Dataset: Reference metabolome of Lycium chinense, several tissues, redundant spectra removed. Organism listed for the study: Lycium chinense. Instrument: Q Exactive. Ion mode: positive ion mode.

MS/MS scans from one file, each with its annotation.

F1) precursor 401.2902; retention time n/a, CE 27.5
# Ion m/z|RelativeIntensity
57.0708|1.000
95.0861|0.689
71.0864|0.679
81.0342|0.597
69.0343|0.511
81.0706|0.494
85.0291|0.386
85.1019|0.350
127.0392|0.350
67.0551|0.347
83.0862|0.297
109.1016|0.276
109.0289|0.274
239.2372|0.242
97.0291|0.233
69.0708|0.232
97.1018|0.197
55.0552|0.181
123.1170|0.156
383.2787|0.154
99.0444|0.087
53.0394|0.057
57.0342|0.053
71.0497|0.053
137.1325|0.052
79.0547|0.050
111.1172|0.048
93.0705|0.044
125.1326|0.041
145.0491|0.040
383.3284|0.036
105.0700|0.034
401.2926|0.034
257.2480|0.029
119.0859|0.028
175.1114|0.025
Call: The ion is C22H41O6+.
Annotated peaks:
m/z 401.2926 C22H41O6+ precursor
m/z 239.2372 C16H31O+
m/z 145.0491 C6H9O4+
m/z 137.1325 C10H17+
m/z 127.0392 C6H7O3+
m/z 125.1326 C9H17+
m/z 123.1170 C9H15+
m/z 111.1172 C8H15+
m/z 109.1016 C8H13+
m/z 109.0289 C6H5O2+
m/z 99.0444 C5H7O2+
m/z 97.1018 C7H13+
m/z 97.0291 C5H5O2+
m/z 95.0861 C7H11+
m/z 93.0705 C7H9+
m/z 85.1019 C6H13+
m/z 85.0291 C4H5O2+
m/z 83.0862 C6H11+
m/z 81.0706 C6H9+
m/z 81.0342 C5H5O+
m/z 79.0547 C6H7+
m/z 71.0864 C5H11+
m/z 71.0497 C4H7O+
m/z 69.0708 C5H9+
m/z 69.0343 C4H5O+
m/z 67.0551 C5H7+
m/z 57.0708 C4H9+
m/z 57.0342 C3H5O+
m/z 55.0552 C4H7+
m/z 53.0394 C4H5+

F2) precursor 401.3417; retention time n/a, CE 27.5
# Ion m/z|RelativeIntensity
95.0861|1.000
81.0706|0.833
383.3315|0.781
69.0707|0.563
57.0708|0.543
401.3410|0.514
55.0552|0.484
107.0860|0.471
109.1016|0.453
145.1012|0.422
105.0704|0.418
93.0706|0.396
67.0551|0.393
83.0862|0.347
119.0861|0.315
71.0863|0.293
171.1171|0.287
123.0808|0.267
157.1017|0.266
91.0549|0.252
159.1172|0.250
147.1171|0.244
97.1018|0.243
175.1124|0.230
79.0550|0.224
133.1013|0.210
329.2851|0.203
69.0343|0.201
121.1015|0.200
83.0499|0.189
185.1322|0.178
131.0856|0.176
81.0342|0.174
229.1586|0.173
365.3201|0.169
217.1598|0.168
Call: The ion is C27H45O2+.
Annotated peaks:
m/z 401.3410 C27H45O2+ precursor
m/z 383.3315 C27H43O+ (loss of H2O)
m/z 365.3201 C27H41+ (loss of 2 H2O)
m/z 329.2851 C23H37O+ (loss of C4H8O)
m/z 229.1586 C16H21O+
m/z 217.1598 C15H21O+
m/z 185.1322 C14H17+
m/z 175.1124 C12H15O+
m/z 171.1171 C13H15+
m/z 159.1172 C12H15+
m/z 157.1017 C12H13+
m/z 147.1171 C11H15+
m/z 145.1012 C11H13+
m/z 133.1013 C10H13+
m/z 131.0856 C10H11+
m/z 123.0808 C8H11O+
m/z 121.1015 C9H13+
m/z 119.0861 C9H11+
m/z 109.1016 C8H13+
m/z 107.0860 C8H11+
m/z 105.0704 C8H9+
m/z 97.1018 C7H13+
m/z 95.0861 C7H11+
m/z 93.0706 C7H9+
m/z 91.0549 C7H7+
m/z 83.0862 C6H11+
m/z 83.0499 C5H7O+
m/z 81.0706 C6H9+
m/z 81.0342 C5H5O+
m/z 79.0550 C6H7+
m/z 71.0863 C5H11+
m/z 69.0707 C5H9+
m/z 69.0343 C4H5O+
m/z 67.0551 C5H7+
m/z 57.0708 C4H9+
m/z 55.0552 C4H7+

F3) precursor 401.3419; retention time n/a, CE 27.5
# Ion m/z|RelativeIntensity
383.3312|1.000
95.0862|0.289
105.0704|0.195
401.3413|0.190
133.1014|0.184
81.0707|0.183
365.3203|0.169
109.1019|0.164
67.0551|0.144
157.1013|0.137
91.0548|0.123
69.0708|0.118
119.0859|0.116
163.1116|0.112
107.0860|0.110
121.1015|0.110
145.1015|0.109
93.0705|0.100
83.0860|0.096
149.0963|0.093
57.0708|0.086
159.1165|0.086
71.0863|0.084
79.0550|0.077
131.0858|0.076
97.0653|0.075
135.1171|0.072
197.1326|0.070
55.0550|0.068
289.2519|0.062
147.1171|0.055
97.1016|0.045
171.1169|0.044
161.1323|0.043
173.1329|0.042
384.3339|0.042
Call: The ion is C27H45O2+.
Annotated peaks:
m/z 401.3413 C27H45O2+ precursor
m/z 383.3312 C27H43O+ (loss of H2O)
m/z 365.3203 C27H41+ (loss of 2 H2O)
m/z 197.1326 C15H17+
m/z 173.1329 C13H17+
m/z 171.1169 C13H15+
m/z 163.1116 C11H15O+
m/z 161.1323 C12H17+
m/z 159.1165 C12H15+
m/z 157.1013 C12H13+
m/z 149.0963 C10H13O+
m/z 147.1171 C11H15+
m/z 145.1015 C11H13+
m/z 135.1171 C10H15+
m/z 133.1014 C10H13+
m/z 131.0858 C10H11+
m/z 121.1015 C9H13+
m/z 119.0859 C9H11+
m/z 109.1019 C8H13+
m/z 107.0860 C8H11+
m/z 105.0704 C8H9+
m/z 97.1016 C7H13+
m/z 97.0653 C6H9O+
m/z 95.0862 C7H11+
m/z 93.0705 C7H9+
m/z 91.0548 C7H7+
m/z 83.0860 C6H11+
m/z 81.0707 C6H9+
m/z 79.0550 C6H7+
m/z 71.0863 C5H11+
m/z 69.0708 C5H9+
m/z 67.0551 C5H7+
m/z 57.0708 C4H9+
m/z 55.0550 C4H7+
